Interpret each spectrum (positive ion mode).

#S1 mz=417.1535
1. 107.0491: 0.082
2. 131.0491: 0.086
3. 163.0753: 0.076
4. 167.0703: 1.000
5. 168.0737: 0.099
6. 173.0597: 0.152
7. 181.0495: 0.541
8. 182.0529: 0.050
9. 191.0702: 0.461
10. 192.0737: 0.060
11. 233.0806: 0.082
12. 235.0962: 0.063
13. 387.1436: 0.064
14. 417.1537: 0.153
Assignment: Ion formula C22H25O8+; adduct and structure open. Likely class: Furanoid lignans. Eluted at 3.6 min.
Peaks:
107.0491 C7H7O+
131.0491 C9H7O+
163.0753 C10H11O2+
167.0703 C9H11O3+
173.0597 C11H9O2+
181.0495 C9H9O4+
191.0702 C11H11O3+
233.0806 C13H13O4+
235.0962 C13H15O4+
387.1436 C21H23O7+ loss of CH2O
417.1537 C22H25O8+ precursor

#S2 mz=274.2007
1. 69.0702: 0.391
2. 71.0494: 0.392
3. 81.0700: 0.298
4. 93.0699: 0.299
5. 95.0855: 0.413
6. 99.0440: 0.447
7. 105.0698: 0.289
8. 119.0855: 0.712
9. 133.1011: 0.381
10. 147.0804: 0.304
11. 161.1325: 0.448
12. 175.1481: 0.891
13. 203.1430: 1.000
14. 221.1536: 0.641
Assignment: Likely formula C14H24O4 ([M+NH4]+, ion C14H28NO4+). Eluted at 3.6 min.
Peaks:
69.0702 C5H9+
71.0494 C4H7O+
81.0700 C6H9+
93.0699 C7H9+
95.0855 C7H11+
99.0440 C5H7O2+
105.0698 C8H9+
119.0855 C9H11+
133.1011 C10H13+
147.0804 C10H11O+
161.1325 C12H17+
175.1481 C13H19+ loss of CH9NO4
203.1430 C14H19O+ loss of H9NO3
221.1536 C14H21O2+ loss of 2 H2O + NH3

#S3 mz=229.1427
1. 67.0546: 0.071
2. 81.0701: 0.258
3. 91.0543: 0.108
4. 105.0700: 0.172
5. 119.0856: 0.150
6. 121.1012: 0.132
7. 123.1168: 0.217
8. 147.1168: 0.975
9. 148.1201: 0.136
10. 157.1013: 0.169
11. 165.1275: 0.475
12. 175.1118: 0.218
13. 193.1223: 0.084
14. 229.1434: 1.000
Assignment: C12H20O4, [M+H]+: FA 12:2;O2 or an isomer (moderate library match). Only the carbons, unsaturation and extra oxygens of the chain are known. (fatty acid). Eluted at 3.5 min.
Peaks:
67.0546 C5H7+
81.0701 C6H9+
91.0543 C7H7+
105.0700 C8H9+
119.0856 C9H11+
121.1012 C9H13+
123.1168 C9H15+
147.1168 C11H15+ loss of CH6O4
157.1013 C12H13+ loss of H8O4
165.1275 C11H17O+ loss of CH2O2 + H2O
175.1118 C12H15O+ loss of 3 H2O
193.1223 C12H17O2+ loss of 2 H2O
229.1434 C12H21O4+ precursor

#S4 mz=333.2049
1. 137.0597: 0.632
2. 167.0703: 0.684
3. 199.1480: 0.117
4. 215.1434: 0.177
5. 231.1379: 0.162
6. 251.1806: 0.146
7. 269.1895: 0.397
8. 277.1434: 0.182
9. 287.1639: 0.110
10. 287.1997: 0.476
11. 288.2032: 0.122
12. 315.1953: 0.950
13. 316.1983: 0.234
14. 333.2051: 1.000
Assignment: Ion formula C20H29O4+; adduct and structure open. Eluted at 3.4 min.
Peaks:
137.0597 C8H9O2+
167.0703 C9H11O3+
199.1480 C15H19+
215.1434 C15H19O+
231.1379 C15H19O2+
251.1806 C19H23+ loss of CH6O4
269.1895 C19H25O+ loss of CH2O2 + H2O
277.1434 C16H21O4+ loss of C4H8
287.1639 C18H23O3+ loss of C2H6O
287.1997 C19H27O2+ loss of CH2O2
315.1953 C20H27O3+ loss of H2O
333.2051 C20H29O4+ precursor

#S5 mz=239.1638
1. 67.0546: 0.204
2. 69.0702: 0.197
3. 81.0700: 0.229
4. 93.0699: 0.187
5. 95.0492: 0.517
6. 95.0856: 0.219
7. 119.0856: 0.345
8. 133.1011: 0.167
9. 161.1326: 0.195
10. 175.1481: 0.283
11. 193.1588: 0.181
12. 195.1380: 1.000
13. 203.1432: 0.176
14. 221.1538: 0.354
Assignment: Ion formula C14H23O3+; adduct and structure open. Eluted at 3.3 min.
Peaks:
67.0546 C5H7+
69.0702 C5H9+
81.0700 C6H9+
93.0699 C7H9+
95.0492 C6H7O+
95.0856 C7H11+
119.0856 C9H11+
133.1011 C10H13+
161.1326 C12H17+ loss of C2H6O3
175.1481 C13H19+ loss of CH2O2 + H2O
193.1588 C13H21O+ loss of CH2O2
195.1380 C12H19O2+ loss of C2H4O
203.1432 C14H19O+ loss of 2 H2O
221.1538 C14H21O2+ loss of H2O

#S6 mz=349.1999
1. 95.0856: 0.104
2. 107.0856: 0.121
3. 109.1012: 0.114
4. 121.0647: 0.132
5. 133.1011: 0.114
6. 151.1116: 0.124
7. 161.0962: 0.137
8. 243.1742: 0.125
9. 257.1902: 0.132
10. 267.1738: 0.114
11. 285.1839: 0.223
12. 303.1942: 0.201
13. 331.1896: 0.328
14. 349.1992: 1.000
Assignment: Ion formula C20H29O5+; adduct and structure open. Eluted at 3.3 min.
Peaks:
95.0856 C7H11+
107.0856 C8H11+
109.1012 C8H13+
121.0647 C8H9O+
133.1011 C10H13+
151.1116 C10H15O+
161.0962 C11H13O+
243.1742 C17H23O+
257.1902 C18H25O+ loss of C2H4O4
267.1738 C19H23O+ loss of CH6O4
285.1839 C19H25O2+ loss of CH2O2 + H2O
303.1942 C19H27O3+ loss of CH2O2
331.1896 C20H27O4+ loss of H2O
349.1992 C20H29O5+ precursor

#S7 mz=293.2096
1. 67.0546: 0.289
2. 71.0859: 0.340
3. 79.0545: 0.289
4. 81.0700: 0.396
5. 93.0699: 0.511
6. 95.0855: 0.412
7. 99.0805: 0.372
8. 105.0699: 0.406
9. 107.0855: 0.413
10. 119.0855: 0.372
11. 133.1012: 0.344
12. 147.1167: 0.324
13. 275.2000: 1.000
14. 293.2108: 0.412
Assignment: Ion formula C18H29O3+; adduct and structure open. Likely class: Fatty Acyls. Eluted at 3.5 min.
Peaks:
67.0546 C5H7+
71.0859 C5H11+
79.0545 C6H7+
81.0700 C6H9+
93.0699 C7H9+
95.0855 C7H11+
99.0805 C6H11O+
105.0699 C8H9+
107.0855 C8H11+
119.0855 C9H11+
133.1012 C10H13+
147.1167 C11H15+
275.2000 C18H27O2+ loss of H2O
293.2108 C18H29O3+ precursor

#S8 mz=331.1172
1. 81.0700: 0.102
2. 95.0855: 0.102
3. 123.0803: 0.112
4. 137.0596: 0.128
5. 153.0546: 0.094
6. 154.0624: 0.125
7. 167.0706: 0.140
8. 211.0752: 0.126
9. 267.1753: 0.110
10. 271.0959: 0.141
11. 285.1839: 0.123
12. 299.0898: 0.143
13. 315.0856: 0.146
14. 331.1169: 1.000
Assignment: Ion formula C18H19O6+; adduct and structure open. Eluted at 3.2 min.
Peaks:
81.0700 C6H9+
95.0855 C7H11+
123.0803 C8H11O+
137.0596 C8H9O2+
153.0546 C8H9O3+
154.0624 C8H10O3+•
167.0706 C9H11O3+
211.0752 C14H11O2+
271.0959 C16H15O4+ loss of C2H4O2
299.0898 C17H15O5+ loss of CH4O
315.0856 C17H15O6+ loss of CH4
331.1169 C18H19O6+ precursor

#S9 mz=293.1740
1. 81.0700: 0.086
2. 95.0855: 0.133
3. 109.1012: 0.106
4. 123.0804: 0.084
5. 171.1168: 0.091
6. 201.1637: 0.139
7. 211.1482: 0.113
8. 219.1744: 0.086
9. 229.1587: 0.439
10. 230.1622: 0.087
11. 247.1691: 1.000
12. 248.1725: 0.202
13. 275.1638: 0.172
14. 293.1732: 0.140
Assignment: Likely formula C17H24O4 ([M+H]+, ion C17H25O4+). Eluted at 3.4 min.
Possible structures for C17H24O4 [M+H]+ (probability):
Aquilarabietic acid K, CC1(C(=O)O)CCCC2(C)C3CCC(=O)CC3C(=O)CC12 43%
CC1(C(=O)O)CCCC2(C)C3CCC(=O)C(O)=C3CCC12 5%
CC1(C(=O)O)CCCC2(C)C1CCC13OC1C(=O)CCC23 4%
CC1(C(=O)O)CCCC2(C)C1CCC1=CC(=O)CCC12O 3%
CC1(C(=O)O)CCCC2(C)C3CC(O)C(=O)C=C3CCC12 (in silico) 3%
other 42%
Peaks:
81.0700 C6H9+
95.0855 C7H11+
109.1012 C8H13+
123.0804 C8H11O+
171.1168 C13H15+
201.1637 C15H21+ loss of C2H4O4
211.1482 C16H19+ loss of CH6O4
219.1744 C15H23O+ loss of C2H2O3
229.1587 C16H21O+ loss of CH2O2 + H2O
247.1691 C16H23O2+ loss of CH2O2
275.1638 C17H23O3+ loss of H2O
293.1732 C17H25O4+ precursor

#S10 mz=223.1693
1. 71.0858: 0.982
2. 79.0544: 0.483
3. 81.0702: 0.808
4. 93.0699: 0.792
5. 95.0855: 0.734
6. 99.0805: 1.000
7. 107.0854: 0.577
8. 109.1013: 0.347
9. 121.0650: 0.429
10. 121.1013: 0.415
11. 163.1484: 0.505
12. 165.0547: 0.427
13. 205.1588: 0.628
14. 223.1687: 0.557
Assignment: Ion formula C14H23O2+; adduct and structure open. Eluted at 3.4 min.
Peaks:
71.0858 C5H11+
79.0544 C6H7+
81.0702 C6H9+
93.0699 C7H9+
95.0855 C7H11+
99.0805 C6H11O+
107.0854 C8H11+
109.1013 C8H13+
121.0650 C8H9O+
121.1013 C9H13+
163.1484 C12H19+ loss of C2H4O2
205.1588 C14H21O+ loss of H2O
223.1687 C14H23O2+ precursor

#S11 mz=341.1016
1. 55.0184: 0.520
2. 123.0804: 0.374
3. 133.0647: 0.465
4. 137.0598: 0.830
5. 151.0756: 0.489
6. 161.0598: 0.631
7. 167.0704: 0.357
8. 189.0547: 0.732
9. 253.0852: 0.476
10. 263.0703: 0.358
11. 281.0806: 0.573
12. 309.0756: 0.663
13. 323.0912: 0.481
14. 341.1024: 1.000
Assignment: Ion formula C19H17O6+; adduct and structure open. Eluted at 3.5 min.
Peaks:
55.0184 C3H3O+
123.0804 C8H11O+
133.0647 C9H9O+
137.0598 C8H9O2+
151.0756 C9H11O2+
161.0598 C10H9O2+
167.0704 C9H11O3+
189.0547 C11H9O3+
253.0852 C16H13O3+ loss of C3H4O3
263.0703 C17H11O3+ loss of C2H6O3
281.0806 C17H13O4+ loss of C2H4O2
309.0756 C18H13O5+ loss of CH4O
323.0912 C19H15O5+ loss of H2O
341.1024 C19H17O6+ precursor

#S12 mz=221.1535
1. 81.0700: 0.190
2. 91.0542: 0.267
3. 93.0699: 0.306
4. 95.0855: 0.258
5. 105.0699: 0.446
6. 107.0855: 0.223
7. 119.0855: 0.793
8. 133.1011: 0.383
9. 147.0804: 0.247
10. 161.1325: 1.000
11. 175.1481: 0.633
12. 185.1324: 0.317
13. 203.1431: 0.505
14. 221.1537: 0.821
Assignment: Ion formula C14H21O2+; adduct and structure open. Eluted at 3.6 min.
Peaks:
81.0700 C6H9+
91.0542 C7H7+
93.0699 C7H9+
95.0855 C7H11+
105.0699 C8H9+
107.0855 C8H11+
119.0855 C9H11+
133.1011 C10H13+ loss of C4H8O2
147.0804 C10H11O+ loss of C4H10O
161.1325 C12H17+ loss of C2H4O2
175.1481 C13H19+ loss of CH2O2
185.1324 C14H17+ loss of 2 H2O
203.1431 C14H19O+ loss of H2O
221.1537 C14H21O2+ precursor

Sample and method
Species: Mus musculus
Instrument: Q Exactive
Study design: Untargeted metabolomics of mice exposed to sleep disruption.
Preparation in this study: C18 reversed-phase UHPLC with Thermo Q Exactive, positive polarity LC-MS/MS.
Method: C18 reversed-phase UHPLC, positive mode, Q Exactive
Strain: C57BL/6N
Treatment: sleep disruption (group not specified)
Title: ONR MouseStudy
Accession: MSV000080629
